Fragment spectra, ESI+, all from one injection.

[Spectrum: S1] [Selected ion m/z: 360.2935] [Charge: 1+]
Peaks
57.0704,0.07 "C4H9+"
69.0703,0.06 "C5H9+"
70.0655,0.35 "C4H8N+"
71.0495,0.16 "C4H7O+"
90.0372,0.24 "C3H8NS+"
95.0856,0.12 "C7H11+"
99.0443,0.07 "C5H7O2+"
101.0422,0.34 "C5H9S+"
109.1016,0.07 "C8H13+"
113.0598,0.05 "C6H9O2+"
118.0687,0.64 "C5H12NS+"
119.0528,0.13 "C5H11OS+"
119.0723,0.06
136.0795,1.00 "C5H14NOS+"
163.0759,0.05
184.8896,0.07
312.2903,0.50 "C19H38NO2+ (CH4S lost)"
313.2936,0.10
328.0425,0.05
342.2831,0.51 "C20H40NOS+ (H2O lost)"
343.2858,0.20
360.2922,0.21 "C20H42NO2S+ (precursor)"
END
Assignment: Ion C20H42NO2S+, likely [M+H]+ of C20H41NO2S; structure open. Eluted at 6.2 min.

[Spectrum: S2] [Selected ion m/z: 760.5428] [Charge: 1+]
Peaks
58.0419,0.06
59.0497,0.34 "C3H7O+"
71.0860,0.09 "C5H11+"
87.0444,0.25 "C4H7O2+"
89.0598,0.97 "C4H9O2+"
90.0628,0.06
91.8892,0.27
103.0391,1.00 "C4H7O3+"
104.0425,0.06
131.0706,0.13 "C6H11O3+"
133.0863,0.53 "C6H13O3+"
144.8611,0.07
167.9043,0.07
175.1662,0.07
177.1130,0.15 "C8H17O4+"
231.1625,0.07
307.1422,0.07
343.2221,0.09
374.0106,0.08
390.1794,0.07
498.6990,0.09
558.4588,0.08
END
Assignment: Ion C37H78NO14+, likely [M+NH4]+ of C37H74O14; structure open. Class: Carboxylic acids and derivatives. Eluted at 6.1 min.
Structure candidates for C37H74O14 [M+NH4]+, most likely first: CCCCCCCCCCCCCOCCOCCOCCOCCOCCOCCOCCOCCOCCOCCOCCOCC(=O)O 0.18; CCCCCCCCCCCCCOC(=O)COCCOCCOCCOCCOCCOCCOCCOCCOCCOCCOCCO (in silico) 0.04; none of these 0.78

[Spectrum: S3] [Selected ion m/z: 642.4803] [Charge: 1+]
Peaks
57.0342,0.06 "C3H5O+"
59.0497,0.35 "C3H7O+"
65.9409,0.05
73.0288,0.06 "C3H5O2+"
87.0444,0.27 "C4H7O2+"
89.0599,0.94 "C4H9O2+"
90.9768,0.07
103.0392,1.00 "C4H7O3+"
115.8704,0.06
117.0915,0.20 "C6H13O2+"
120.0465,0.07
131.0709,0.13 "C6H11O3+"
133.0863,0.46 "C6H13O3+"
147.0655,0.10 "C6H11O4+"
177.1130,0.09 "C8H17O4+"
208.9520,0.06
215.1991,0.06
303.8752,0.06
309.9998,0.08
337.9251,0.06
347.0602,0.07
491.6920,0.07
END
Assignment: Ion C32H68NO11+, likely [M+NH4]+ of C32H64O11; structure open. Class: Carboxylic acids and derivatives. Eluted at 6.5 min.
Structure candidates for C32H64O11 [M+NH4]+, most likely first: CCCCCCCCCCCCCCOCCOCCOCCOCCOCCOCCOCCOCCOCC(=O)O 0.18; CCCCCCCCCCOCCOCCOCCOCCOCCOCCOCCOCCOCC(=O)OC(C)(C)C 0.04; none of these 0.78

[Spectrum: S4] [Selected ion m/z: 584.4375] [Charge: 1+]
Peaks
59.0497,0.11 "C3H7O+"
71.0860,0.05 "C5H11+"
85.1014,0.05 "C6H13+"
87.0442,0.32 "C4H7O2+"
89.0598,0.68 "C4H9O2+"
91.8902,0.07
103.0391,1.00 "C4H7O3+"
103.0756,0.06 "C5H11O2+"
107.0704,0.05 "C4H11O3+"
117.8954,0.04
119.9461,0.05
121.0863,0.05 "C5H13O3+"
131.0706,0.10 "C6H11O3+"
133.0862,0.55 "C6H13O3+"
139.8525,0.04
147.0657,0.09 "C6H11O4+"
171.8329,0.05
175.0968,0.07 "C8H15O4+"
177.1128,0.13 "C8H17O4+"
283.1753,0.05 "C12H27O7+"
385.2076,0.15 "C16H33O10+"
488.0771,0.05
END
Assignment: Ion C29H62NO10+, likely [M+NH4]+ of C29H58O10; structure open. Class: Carboxylic acids and derivatives. Eluted at 6.2 min.
Structure candidates for C29H58O10 [M+NH4]+, most likely first: CCCCCCCCCCCCCOCCOCCOCCOCCOCCOCCOCCOCC(=O)O 0.24; none of these 0.76

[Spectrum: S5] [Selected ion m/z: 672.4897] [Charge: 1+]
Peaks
57.0340,0.08 "C3H5O+"
57.0704,0.04 "C4H9+"
59.0497,0.55 "C3H7O+"
71.0860,0.04 "C5H11+"
73.0288,0.13 "C3H5O2+"
73.0652,0.06 "C4H9O+"
80.0548,0.04
87.0442,0.50 "C4H7O2+"
89.0599,0.97 "C4H9O2+"
90.0633,0.07
103.0391,1.00 "C4H7O3+"
103.0756,0.04 "C5H11O2+"
104.0424,0.05
117.0913,0.10 "C6H13O2+"
131.0707,0.11 "C6H11O3+"
133.0863,0.73 "C6H13O3+"
134.0896,0.05
147.0656,0.10 "C6H11O4+"
175.0969,0.04 "C8H15O4+"
177.1128,0.16 "C8H17O4+"
191.0919,0.06 "C8H15O5+"
343.2224,0.04
END
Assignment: Ion C33H70NO12+, likely [M+NH4]+ of C33H66O12; structure open. Class: Carboxylic acids and derivatives. Eluted at 6.2 min.

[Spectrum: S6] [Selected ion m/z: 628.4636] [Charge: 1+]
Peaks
59.0496,0.21 "C3H7O+"
73.0288,0.05 "C3H5O2+"
87.0442,0.34 "C4H7O2+"
89.0598,0.75 "C4H9O2+"
91.8881,0.06
91.8905,0.06
103.0391,1.00 "C4H7O3+"
103.0757,0.05 "C5H11O2+"
117.0912,0.05 "C6H13O2+"
121.0862,0.04 "C5H13O3+"
131.0709,0.10 "C6H11O3+"
133.0863,0.59 "C6H13O3+"
134.0899,0.06
147.0655,0.14 "C6H11O4+"
175.0971,0.07 "C8H15O4+"
177.1125,0.12 "C8H17O4+"
306.7293,0.04
END
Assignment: Ion C31H66NO11+, likely [M+NH4]+ of C31H62O11; structure open. Class: Carboxylic acids and derivatives. Eluted at 6.2 min.
Structure candidates for C31H62O11 [M+NH4]+, most likely first: CCCCCCCCCCCCCOCCOCCOCCOCCOCCOCCOCCOCCOCC(=O)O 0.11; CCCCCCCCCCCCCOC(=O)COCCOCCOCCOCCOCCOCCOCCOCCO (in silico) 0.03; none of these 0.86

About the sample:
Species: Homo sapiens
Mass spectrometer: Q Exactive
Preparation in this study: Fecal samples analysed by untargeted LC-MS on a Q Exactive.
Material: feces
Clinical group: inflammatory bowel disease
Study: IBD Stool Samples Metabolomics
Keywords: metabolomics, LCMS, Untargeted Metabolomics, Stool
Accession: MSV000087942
